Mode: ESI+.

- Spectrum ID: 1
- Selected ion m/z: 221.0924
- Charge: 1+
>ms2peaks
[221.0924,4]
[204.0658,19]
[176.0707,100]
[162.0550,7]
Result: Fragments: 204.0658 C11H10NO3+, 176.0707 C10H10NO2+, 162.0550 C9H8NO2+. Likely formula C11H12N2O3 ([M+H]+, ion C11H13N2O3+). Confidence 0.98. RT 86 s. CE 30.
Structure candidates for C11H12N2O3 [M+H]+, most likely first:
- 5-hydroxy-l-tryptophan, NC(Cc1c[nH]c2ccc(O)cc12)C(=O)O, p=0.24
- 2-(5-methoxy-2-oxo-1,3-dihydroindol-3-yl)acetamide, COc1ccc2c(c1)C(CC(N)=O)C(=O)N2, p=0.05
- 2-(6-hydroxy-5-methoxy-1H-indol-3-yl)acetamide, COc1cc2c(CC(N)=O)c[nH]c2cc1O, p=0.05
- something else, p=0.66

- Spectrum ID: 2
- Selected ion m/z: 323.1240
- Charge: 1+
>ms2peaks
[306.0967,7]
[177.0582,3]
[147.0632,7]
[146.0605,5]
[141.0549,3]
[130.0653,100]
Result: Main product ions: 306.0967 C15H16NO6+, 146.0605 C9H8NO+, 130.0653 C9H8N+. Ion formula probably C15H19N2O6+. Confidence 0.70. RT 86 s. CE 30.
Structure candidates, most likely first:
- NCc1cn(C2OC(C(=O)O)C(O)C(O)C2O)c2ccccc12 as [M+H]+ (in silico), p=0.13
- O=C1OC2C(O)COC2(O)C1(O)Cc1c[nH]c2ccccc12 as [M+NH4]+, p=0.10
- O=C1OC2C(O)COC2(OCc2c[nH]c3ccccc23)C1O as [M+NH4]+, p=0.04
- something else, p=0.73

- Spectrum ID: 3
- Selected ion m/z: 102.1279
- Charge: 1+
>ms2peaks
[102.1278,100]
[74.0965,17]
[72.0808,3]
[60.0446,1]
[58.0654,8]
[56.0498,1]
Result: Composition C6H16N+; not identified further. Confidence 1.00. RT 87 s. CE 30.

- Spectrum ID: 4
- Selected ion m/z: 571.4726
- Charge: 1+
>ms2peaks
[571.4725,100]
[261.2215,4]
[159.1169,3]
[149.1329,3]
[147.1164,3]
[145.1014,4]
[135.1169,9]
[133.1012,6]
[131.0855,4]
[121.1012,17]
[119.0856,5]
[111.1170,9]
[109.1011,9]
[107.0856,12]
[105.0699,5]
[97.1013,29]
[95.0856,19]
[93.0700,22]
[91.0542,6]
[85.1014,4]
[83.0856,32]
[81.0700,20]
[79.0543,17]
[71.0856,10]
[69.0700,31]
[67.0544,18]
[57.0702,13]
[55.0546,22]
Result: Main product ions: 97.1013 C7H13+, 83.0856 C6H11+, 69.0700 C5H9+. Composition C37H63O4+; not identified further. Confidence 0.99. RT 87 s. CE 30.

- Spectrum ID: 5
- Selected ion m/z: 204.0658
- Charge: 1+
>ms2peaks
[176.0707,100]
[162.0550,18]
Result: Peaks explained: 176.0707 C10H10NO2+, 162.0550 C9H8NO2+. Composition C11H10NO3+; not identified further. Confidence 1.00. RT 87 s. CE 30.

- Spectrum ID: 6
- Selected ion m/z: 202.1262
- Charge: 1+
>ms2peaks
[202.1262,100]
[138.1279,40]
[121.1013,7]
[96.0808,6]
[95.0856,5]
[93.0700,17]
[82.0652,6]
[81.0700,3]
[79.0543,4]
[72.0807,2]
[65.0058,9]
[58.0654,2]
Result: Assigned ions: 138.1279 C9H16N+, 121.1013 C9H13+, 93.0700 C7H9+. Neutral formula C10H19NOS ([M+H]+); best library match 9-methanesulfinylnonanenitrile, SMILES CS(=O)CCCCCCCCC#N. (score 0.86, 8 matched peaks). RT 87 s. CE 30.

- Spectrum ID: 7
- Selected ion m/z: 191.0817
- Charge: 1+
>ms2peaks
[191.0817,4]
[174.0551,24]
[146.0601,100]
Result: Peaks explained: 174.0551 C10H8NO2+, 146.0601 C9H8NO+. Composition C10H11N2O2+; not identified further. Likely class: Indoles and derivatives. Confidence 1.00. RT 88 s. CE 30.

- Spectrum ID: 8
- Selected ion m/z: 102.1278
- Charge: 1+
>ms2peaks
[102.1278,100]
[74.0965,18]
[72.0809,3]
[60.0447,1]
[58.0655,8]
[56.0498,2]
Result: Peaks explained: 74.0965 C4H12N+, 72.0809 C4H10N+, 58.0655 C3H8N+. Composition C6H16N+; not identified further. Likely class: Organonitrogen compounds. Confidence 1.00. RT 90 s. CE 30.

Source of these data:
Source: Arabidopsis thaliana
Mass spectrometer: Thermo Q Exactive HF hybrid Orbitrap
Run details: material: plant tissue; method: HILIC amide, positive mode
Study: Arabidopsis Nit1 knockout metabolomics
Accession: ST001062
